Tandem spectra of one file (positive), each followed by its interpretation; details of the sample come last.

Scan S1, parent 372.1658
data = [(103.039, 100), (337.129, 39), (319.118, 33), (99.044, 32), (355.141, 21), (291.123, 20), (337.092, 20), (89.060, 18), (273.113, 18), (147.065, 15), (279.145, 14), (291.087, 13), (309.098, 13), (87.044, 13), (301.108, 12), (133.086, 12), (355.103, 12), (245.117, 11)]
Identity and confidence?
C17H26NO8+; most likely C17H22O8 as [M+NH4]+. No structure assigned. (p = 1.00). Eluted at 209 s.
Peak assignments: 87.044 C4H7O2+; 89.060 C4H9O2+; 99.044 C5H7O2+; 103.039 C4H7O3+; 133.086 C6H13O3+; 147.065 C6H11O4+; 245.117 C15H17O3+; 273.113 C16H17O4+ (CH9NO4 lost); 279.145 C12H23O7+ (C5H3NO lost); 291.087 C15H15O6+ (C2H11NO2 lost); 291.123 C16H19O5+ (CH7NO3 lost); 301.108 C17H17O5+ (H9NO3 lost); 309.098 C15H17O7+ (C2H9NO lost); 319.118 C17H19O6+ (2 H2O + NH3 lost); 337.129 C17H21O7+ (H2O + NH3 lost)

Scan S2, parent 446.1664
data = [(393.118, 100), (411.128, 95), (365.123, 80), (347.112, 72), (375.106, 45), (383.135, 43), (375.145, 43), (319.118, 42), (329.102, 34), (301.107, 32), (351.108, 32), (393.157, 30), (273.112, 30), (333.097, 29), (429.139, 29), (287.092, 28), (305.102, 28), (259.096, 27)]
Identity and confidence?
C19H28NO11+; most likely C19H24O11 as [M+NH4]+. No structure assigned. (p = 0.91). Eluted at 210 s.
Peak assignments: 273.112 C16H17O4+; 287.092 C16H15O5+; 301.107 C17H17O5+; 305.102 C16H17O6+; 319.118 C17H19O6+; 329.102 C18H17O6+; 333.097 C17H17O7+; 347.112 C18H19O7+ (CH9NO4 lost); 351.108 C17H19O8+ (C2H9NO3 lost); 365.123 C18H21O8+ (CH7NO3 lost); 393.118 C19H21O9+ (2 H2O + NH3 lost); 411.128 C19H23O10+ (H2O + NH3 lost); 429.139 C19H25O11+ (NH3 lost)

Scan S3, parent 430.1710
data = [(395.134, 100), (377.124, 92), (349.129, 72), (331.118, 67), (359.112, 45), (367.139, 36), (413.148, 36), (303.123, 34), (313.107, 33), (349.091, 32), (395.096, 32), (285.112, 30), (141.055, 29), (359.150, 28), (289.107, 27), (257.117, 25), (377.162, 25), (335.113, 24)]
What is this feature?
C19H28NO10+; most likely C19H24O10 as [M+NH4]+. No structure assigned. (p = 0.98). Eluted at 210 s.
Peak assignments: 141.055 C7H9O3+; 257.117 C16H17O3+; 285.112 C17H17O4+; 289.107 C16H17O5+; 303.123 C17H19O5+; 313.107 C18H17O5+; 331.118 C18H19O6+ (CH9NO4 lost); 335.113 C17H19O7+ (C2H9NO3 lost); 349.091 C17H17O8+ (C2H11NO2 lost); 349.129 C18H21O7+ (CH7NO3 lost); 359.112 C19H19O7+ (H9NO3 lost); 367.139 C18H23O8+ (CH5NO2 lost); 377.124 C19H21O8+ (2 H2O + NH3 lost); 395.134 C19H23O9+ (H2O + NH3 lost)

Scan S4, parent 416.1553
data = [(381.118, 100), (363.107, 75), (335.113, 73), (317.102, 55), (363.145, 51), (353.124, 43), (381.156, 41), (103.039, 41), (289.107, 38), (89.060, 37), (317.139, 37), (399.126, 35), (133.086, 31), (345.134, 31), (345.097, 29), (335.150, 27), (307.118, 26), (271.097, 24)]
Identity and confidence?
C18H26NO10+; most likely C18H22O10 as [M+NH4]+. No structure assigned. (p = 0.98). Eluted at 210 s.
Peak assignments: 89.060 C4H9O2+; 103.039 C4H7O3+; 133.086 C6H13O3+; 271.097 C16H15O4+; 289.107 C16H17O5+; 307.118 C16H19O6+; 317.102 C17H17O6+ (CH9NO4 lost); 335.113 C17H19O7+ (CH7NO3 lost); 345.097 C18H17O7+ (H9NO3 lost); 353.124 C17H21O8+ (CH5NO2 lost); 363.107 C18H19O8+ (2 H2O + NH3 lost); 381.118 C18H21O9+ (H2O + NH3 lost)

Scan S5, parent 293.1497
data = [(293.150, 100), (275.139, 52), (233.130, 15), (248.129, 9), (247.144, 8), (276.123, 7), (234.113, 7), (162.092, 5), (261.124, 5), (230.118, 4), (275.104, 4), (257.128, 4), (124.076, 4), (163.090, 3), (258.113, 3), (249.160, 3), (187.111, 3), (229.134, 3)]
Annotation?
Composition C15H21N2O4+; not identified further. (p = 1.00). Eluted at 210 s.
Peak assignments: 124.076 C7H10NO+; 162.092 C10H12NO+; 187.111 C13H15O+; 229.134 C14H17N2O+ (CH2O2 + H2O lost); 230.118 C14H16NO2+ (CH5NO2 lost); 234.113 C13H16NO3+ (C2H5NO lost); 247.144 C14H19N2O2+ (CH2O2 lost); 248.129 C14H18NO3+ (CH3NO lost); 249.160 C14H21N2O2+ (CO2 lost); 257.128 C15H17N2O2+ (2 H2O lost); 258.113 C15H16NO3+ (H2O + NH3 lost); 261.124 C14H17N2O3+ (CH4O lost); 275.139 C15H19N2O3+ (H2O lost); 276.123 C15H18NO4+ (NH3 lost); 293.150 C15H21N2O4+ precursor

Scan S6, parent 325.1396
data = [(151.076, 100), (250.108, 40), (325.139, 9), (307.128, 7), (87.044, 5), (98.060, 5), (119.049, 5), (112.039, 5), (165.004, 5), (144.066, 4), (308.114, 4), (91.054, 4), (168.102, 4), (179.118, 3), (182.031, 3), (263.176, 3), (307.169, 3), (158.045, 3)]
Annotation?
C15H21N2O6+; most likely C15H20N2O6 as [M+H]+. No structure assigned. (p = 0.95). Eluted at 211 s.
Peak assignments: 87.044 C4H7O2+; 98.060 C5H8NO+; 112.039 C5H6NO2+; 119.049 C8H7O+; 144.066 C6H10NO3+; 151.076 C9H11O2+; 250.108 C13H16NO4+ (C2H5NO2 lost); 325.139 C15H21N2O6+ precursor
Ranked candidates for C15H20N2O6 [M+H]+: 0.10 COc1cc(CCNC(=O)CCC(=O)NCC(=O)O)ccc1O (in silico); 0.90 something else

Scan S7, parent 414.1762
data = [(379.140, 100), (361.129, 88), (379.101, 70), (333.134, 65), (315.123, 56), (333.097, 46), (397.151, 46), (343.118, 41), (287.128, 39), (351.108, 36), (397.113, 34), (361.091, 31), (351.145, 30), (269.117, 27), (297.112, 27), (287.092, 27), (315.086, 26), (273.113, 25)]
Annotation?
C19H28NO9+; most likely C19H24O9 as [M+NH4]+. No structure assigned. (p = 0.99). Eluted at 213 s.
Peak assignments: 269.117 C17H17O3+; 273.113 C16H17O4+; 287.092 C16H15O5+; 287.128 C17H19O4+; 297.112 C18H17O4+; 315.086 C17H15O6+ (C2H13NO3 lost); 315.123 C18H19O5+ (CH9NO4 lost); 333.097 C17H17O7+ (C2H11NO2 lost); 333.134 C18H21O6+ (CH7NO3 lost); 343.118 C19H19O6+ (H9NO3 lost); 351.108 C17H19O8+ (C2H9NO lost); 361.129 C19H21O7+ (2 H2O + NH3 lost); 379.140 C19H23O8+ (H2O + NH3 lost); 397.151 C19H25O9+ (NH3 lost)

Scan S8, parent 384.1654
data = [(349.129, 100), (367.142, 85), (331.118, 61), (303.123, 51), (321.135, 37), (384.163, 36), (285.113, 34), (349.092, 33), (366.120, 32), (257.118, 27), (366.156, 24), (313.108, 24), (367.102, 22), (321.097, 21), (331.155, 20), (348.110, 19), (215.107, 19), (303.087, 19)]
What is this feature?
Composition C18H26NO8+; not identified further. (p = 1.00). Eluted at 213 s.
Peak assignments: 215.107 C14H15O2+; 257.118 C16H17O3+; 285.113 C17H17O4+ (CH9NO4 lost); 303.087 C16H15O6+ (C2H11NO2 lost); 303.123 C17H19O5+ (CH7NO3 lost); 313.108 C18H17O5+ (H9NO3 lost); 321.097 C16H17O7+ (C2H9NO lost); 331.118 C18H19O6+ (2 H2O + NH3 lost); 349.129 C18H21O7+ (H2O + NH3 lost); 366.156 C18H24NO7+ (H2O lost); 384.163 C18H26NO8+ precursor

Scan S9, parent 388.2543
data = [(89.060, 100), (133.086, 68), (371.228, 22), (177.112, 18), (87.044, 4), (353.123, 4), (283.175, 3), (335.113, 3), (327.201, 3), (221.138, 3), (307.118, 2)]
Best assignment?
[M+NH4]+ of C16H34O9: Octaethylene glycol, OCCOCCOCCOCCOCCOCCOCCOCCO. (p = 0.90). Eluted at 214 s.
Peak assignments: 87.044 C4H7O2+; 89.060 C4H9O2+; 133.086 C6H13O3+; 177.112 C8H17O4+; 371.228 C16H35O9+ (NH3 lost)
Ranked candidates for C16H34O9 [M+NH4]+: 0.90 Octaethylene glycol, OCCOCCOCCOCCOCCOCCOCCOCCO; 0.10 something else

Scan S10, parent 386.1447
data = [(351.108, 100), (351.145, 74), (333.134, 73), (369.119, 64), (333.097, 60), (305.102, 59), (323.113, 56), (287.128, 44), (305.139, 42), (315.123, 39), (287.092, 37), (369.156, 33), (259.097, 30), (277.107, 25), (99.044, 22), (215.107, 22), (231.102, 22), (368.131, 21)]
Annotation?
C17H24NO9+; most likely C17H20O9 as [M+NH4]+. No structure assigned. (p = 0.96). Eluted at 214 s.
Peak assignments: 99.044 C5H7O2+; 215.107 C14H15O2+; 231.102 C14H15O3+; 259.097 C15H15O4+; 277.107 C15H17O5+; 287.092 C16H15O5+ (CH9NO4 lost); 305.102 C16H17O6+ (CH7NO3 lost); 323.113 C16H19O7+ (CH5NO2 lost); 333.097 C17H17O7+ (2 H2O + NH3 lost); 351.108 C17H19O8+ (H2O + NH3 lost); 369.119 C17H21O9+ (NH3 lost)

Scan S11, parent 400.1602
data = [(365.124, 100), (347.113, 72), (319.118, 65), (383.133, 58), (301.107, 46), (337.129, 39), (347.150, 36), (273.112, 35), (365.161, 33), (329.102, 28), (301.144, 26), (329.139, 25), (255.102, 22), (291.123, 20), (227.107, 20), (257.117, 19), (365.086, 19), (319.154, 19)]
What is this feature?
Composition C18H26NO9+; not identified further. (p = 1.00). Eluted at 215 s.
Peak assignments: 227.107 C15H15O2+; 255.102 C16H15O3+; 257.117 C16H17O3+; 273.112 C16H17O4+; 291.123 C16H19O5+; 301.107 C17H17O5+ (CH9NO4 lost); 319.118 C17H19O6+ (CH7NO3 lost); 329.102 C18H17O6+ (H9NO3 lost); 337.129 C17H21O7+ (CH5NO2 lost); 347.113 C18H19O7+ (2 H2O + NH3 lost); 365.124 C18H21O8+ (H2O + NH3 lost); 383.133 C18H23O9+ (NH3 lost)

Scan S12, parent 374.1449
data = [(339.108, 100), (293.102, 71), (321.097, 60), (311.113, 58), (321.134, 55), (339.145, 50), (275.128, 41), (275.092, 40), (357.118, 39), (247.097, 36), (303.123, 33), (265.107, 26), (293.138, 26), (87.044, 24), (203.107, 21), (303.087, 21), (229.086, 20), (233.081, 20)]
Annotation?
C16H24NO9+; most likely C16H20O9 as [M+NH4]+. No structure assigned. (p = 0.99). Eluted at 215 s.
Peak assignments: 87.044 C4H7O2+; 203.107 C13H15O2+; 229.086 C14H13O3+; 233.081 C13H13O4+; 247.097 C14H15O4+; 265.107 C14H17O5+; 275.092 C15H15O5+ (CH9NO4 lost); 293.102 C15H17O6+ (CH7NO3 lost); 303.087 C16H15O6+ (H9NO3 lost); 311.113 C15H19O7+ (CH5NO2 lost); 321.097 C16H17O7+ (2 H2O + NH3 lost); 339.108 C16H19O8+ (H2O + NH3 lost); 357.118 C16H21O9+ (NH3 lost)

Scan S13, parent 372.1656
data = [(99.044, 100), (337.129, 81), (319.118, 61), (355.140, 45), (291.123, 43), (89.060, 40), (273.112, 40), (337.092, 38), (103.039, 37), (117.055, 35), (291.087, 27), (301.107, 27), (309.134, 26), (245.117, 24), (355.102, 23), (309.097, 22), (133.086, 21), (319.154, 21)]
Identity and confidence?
C17H26NO8+; most likely C17H22O8 as [M+NH4]+. No structure assigned. (p = 0.99). Eluted at 215 s.
Peak assignments: 89.060 C4H9O2+; 99.044 C5H7O2+; 103.039 C4H7O3+; 117.055 C5H9O3+; 133.086 C6H13O3+; 245.117 C15H17O3+; 273.112 C16H17O4+ (CH9NO4 lost); 291.087 C15H15O6+ (C2H11NO2 lost); 291.123 C16H19O5+ (CH7NO3 lost); 301.107 C17H17O5+ (H9NO3 lost); 309.097 C15H17O7+ (C2H9NO lost); 309.134 C16H21O6+ (CH5NO2 lost); 319.118 C17H19O6+ (2 H2O + NH3 lost); 337.129 C17H21O7+ (H2O + NH3 lost); 355.140 C17H23O8+ (NH3 lost)

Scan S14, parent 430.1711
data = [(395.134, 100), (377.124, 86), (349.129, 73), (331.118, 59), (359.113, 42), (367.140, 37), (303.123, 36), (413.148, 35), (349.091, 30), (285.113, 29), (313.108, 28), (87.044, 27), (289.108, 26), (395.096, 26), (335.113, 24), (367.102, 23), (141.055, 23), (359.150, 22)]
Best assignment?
C19H28NO10+; most likely C19H24O10 as [M+NH4]+. No structure assigned. (p = 0.97). Eluted at 216 s.
Peak assignments: 87.044 C4H7O2+; 141.055 C7H9O3+; 285.113 C17H17O4+; 289.108 C16H17O5+; 303.123 C17H19O5+; 313.108 C18H17O5+; 331.118 C18H19O6+ (CH9NO4 lost); 335.113 C17H19O7+ (C2H9NO3 lost); 349.091 C17H17O8+ (C2H11NO2 lost); 349.129 C18H21O7+ (CH7NO3 lost); 359.113 C19H19O7+ (H9NO3 lost); 367.102 C17H19O9+ (C2H9NO lost); 367.140 C18H23O8+ (CH5NO2 lost); 377.124 C19H21O8+ (2 H2O + NH3 lost); 395.134 C19H23O9+ (H2O + NH3 lost)

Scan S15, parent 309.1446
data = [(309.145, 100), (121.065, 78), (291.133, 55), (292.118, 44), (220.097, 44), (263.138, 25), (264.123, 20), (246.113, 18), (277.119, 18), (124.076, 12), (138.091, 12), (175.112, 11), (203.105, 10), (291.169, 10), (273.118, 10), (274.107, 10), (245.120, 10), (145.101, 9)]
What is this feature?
C15H21N2O5+; most likely C15H20N2O5 as [M+H]+. No structure assigned. (p = 0.94). Eluted at 217 s.
Peak assignments: 121.065 C8H9O+; 124.076 C7H10NO+; 138.091 C8H12NO+; 145.101 C11H13+; 175.112 C12H15O+; 220.097 C12H14NO3+ (C3H7NO2 lost); 246.113 C14H16NO3+ (CH5NO2 lost); 263.138 C14H19N2O3+ (CH2O2 lost); 264.123 C14H18NO4+ (CH3NO lost); 274.107 C15H16NO4+ (H2O + NH3 lost); 277.119 C14H17N2O4+ (CH4O lost); 291.133 C15H19N2O4+ (H2O lost); 292.118 C15H18NO5+ (NH3 lost); 309.145 C15H21N2O5+ precursor
Ranked candidates for C15H20N2O5 [M+H]+: 0.09 CC(NC(=O)CCC(=O)NCCc1ccc(O)cc1)C(=O)O; 0.03 COC(=O)CNC(=O)CCC(=O)NCCc1ccc(O)cc1 (in silico); 0.88 something else

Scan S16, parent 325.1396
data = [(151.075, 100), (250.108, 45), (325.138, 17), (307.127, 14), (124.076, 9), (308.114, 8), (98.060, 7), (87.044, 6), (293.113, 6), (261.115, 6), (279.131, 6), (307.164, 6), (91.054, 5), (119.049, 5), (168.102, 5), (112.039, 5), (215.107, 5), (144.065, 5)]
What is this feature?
C15H21N2O6+; most likely C15H20N2O6 as [M+H]+. No structure assigned. (p = 0.97). Eluted at 217 s.
Peak assignments: 87.044 C4H7O2+; 91.054 C7H7+; 98.060 C5H8NO+; 112.039 C5H6NO2+; 119.049 C8H7O+; 124.076 C7H10NO+; 144.065 C6H10NO3+; 151.075 C9H11O2+; 168.102 C9H14NO2+; 215.107 C14H15O2+; 250.108 C13H16NO4+ (C2H5NO2 lost); 293.113 C14H17N2O5+ (CH4O lost); 308.114 C15H18NO6+ (NH3 lost); 325.138 C15H21N2O6+ precursor
Ranked candidates for C15H20N2O6 [M+H]+: 0.10 COc1cc(CCNC(=O)CCC(=O)NCC(=O)O)ccc1O (in silico); 0.90 something else

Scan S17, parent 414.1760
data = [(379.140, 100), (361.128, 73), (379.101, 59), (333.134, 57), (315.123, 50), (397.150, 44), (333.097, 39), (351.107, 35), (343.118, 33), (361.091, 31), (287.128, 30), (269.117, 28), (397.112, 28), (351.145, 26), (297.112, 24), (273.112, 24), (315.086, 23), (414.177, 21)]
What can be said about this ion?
C19H28NO9+; most likely C19H24O9 as [M+NH4]+. No structure assigned. (p = 0.99). Eluted at 219 s.
Peak assignments: 269.117 C17H17O3+; 273.112 C16H17O4+; 287.128 C17H19O4+; 297.112 C18H17O4+; 315.086 C17H15O6+ (C2H13NO3 lost); 315.123 C18H19O5+ (CH9NO4 lost); 333.097 C17H17O7+ (C2H11NO2 lost); 333.134 C18H21O6+ (CH7NO3 lost); 343.118 C19H19O6+ (H9NO3 lost); 351.107 C17H19O8+ (C2H9NO lost); 351.145 C18H23O7+ (CH5NO2 lost); 361.128 C19H21O7+ (2 H2O + NH3 lost); 379.140 C19H23O8+ (H2O + NH3 lost); 397.150 C19H25O9+ (NH3 lost); 414.177 C19H28NO9+ precursor

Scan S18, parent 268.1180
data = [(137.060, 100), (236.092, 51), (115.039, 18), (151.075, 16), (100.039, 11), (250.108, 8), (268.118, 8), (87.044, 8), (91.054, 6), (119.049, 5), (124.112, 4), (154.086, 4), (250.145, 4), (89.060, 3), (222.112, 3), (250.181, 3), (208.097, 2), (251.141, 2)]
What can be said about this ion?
C13H18NO5+; most likely C13H17NO5 as [M+H]+. No structure assigned. (p = 1.00). Eluted at 219 s.
Peak assignments: 87.044 C4H7O2+; 91.054 C7H7+; 100.039 C4H6NO2+; 115.039 C5H7O3+; 119.049 C8H7O+; 124.112 C8H14N+; 137.060 C8H9O2+; 151.075 C9H11O2+; 236.092 C12H14NO4+ (CH4O lost); 250.108 C13H16NO4+ (H2O lost); 268.118 C13H18NO5+ precursor
Ranked candidates for C13H17NO5 [M+H]+: 0.08 COC(=O)CCC(=O)NCCc1ccc(O)c(O)c1 (in silico); 0.04 5-[2-(3,4-dihydroxyphenyl)ethylamino]-5-oxopentanoic acid, O=C(O)CCCC(=O)NCCc1ccc(O)c(O)c1 (in silico); 0.88 something else

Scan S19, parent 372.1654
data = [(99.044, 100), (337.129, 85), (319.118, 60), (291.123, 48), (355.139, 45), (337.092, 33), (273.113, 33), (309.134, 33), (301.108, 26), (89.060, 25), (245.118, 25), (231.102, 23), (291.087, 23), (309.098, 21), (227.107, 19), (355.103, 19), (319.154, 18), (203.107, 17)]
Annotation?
C17H26NO8+; most likely C17H22O8 as [M+NH4]+. No structure assigned. (p = 0.99). Eluted at 221 s.
Peak assignments: 89.060 C4H9O2+; 99.044 C5H7O2+; 203.107 C13H15O2+; 227.107 C15H15O2+; 231.102 C14H15O3+; 245.118 C15H17O3+; 273.113 C16H17O4+ (CH9NO4 lost); 291.087 C15H15O6+ (C2H11NO2 lost); 291.123 C16H19O5+ (CH7NO3 lost); 301.108 C17H17O5+ (H9NO3 lost); 309.098 C15H17O7+ (C2H9NO lost); 309.134 C16H21O6+ (CH5NO2 lost); 319.118 C17H19O6+ (2 H2O + NH3 lost); 337.129 C17H21O7+ (H2O + NH3 lost); 355.139 C17H23O8+ (NH3 lost)

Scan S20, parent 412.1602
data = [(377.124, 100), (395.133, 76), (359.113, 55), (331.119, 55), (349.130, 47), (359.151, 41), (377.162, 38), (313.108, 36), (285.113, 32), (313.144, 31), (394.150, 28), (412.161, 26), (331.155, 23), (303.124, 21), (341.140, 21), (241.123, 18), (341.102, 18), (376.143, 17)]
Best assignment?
Composition C19H26NO9+; not identified further. (p = 0.99). Eluted at 221 s.
Peak assignments: 241.123 C16H17O2+; 285.113 C17H17O4+; 303.124 C17H19O5+; 313.108 C18H17O5+ (CH9NO4 lost); 331.119 C18H19O6+ (CH7NO3 lost); 341.102 C19H17O6+ (H9NO3 lost); 359.113 C19H19O7+ (2 H2O + NH3 lost); 377.124 C19H21O8+ (H2O + NH3 lost); 394.150 C19H24NO8+ (H2O lost); 395.133 C19H23O9+ (NH3 lost); 412.161 C19H26NO9+ precursor

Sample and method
Source given for the study: environmental samples
Instrument: Q Exactive
Study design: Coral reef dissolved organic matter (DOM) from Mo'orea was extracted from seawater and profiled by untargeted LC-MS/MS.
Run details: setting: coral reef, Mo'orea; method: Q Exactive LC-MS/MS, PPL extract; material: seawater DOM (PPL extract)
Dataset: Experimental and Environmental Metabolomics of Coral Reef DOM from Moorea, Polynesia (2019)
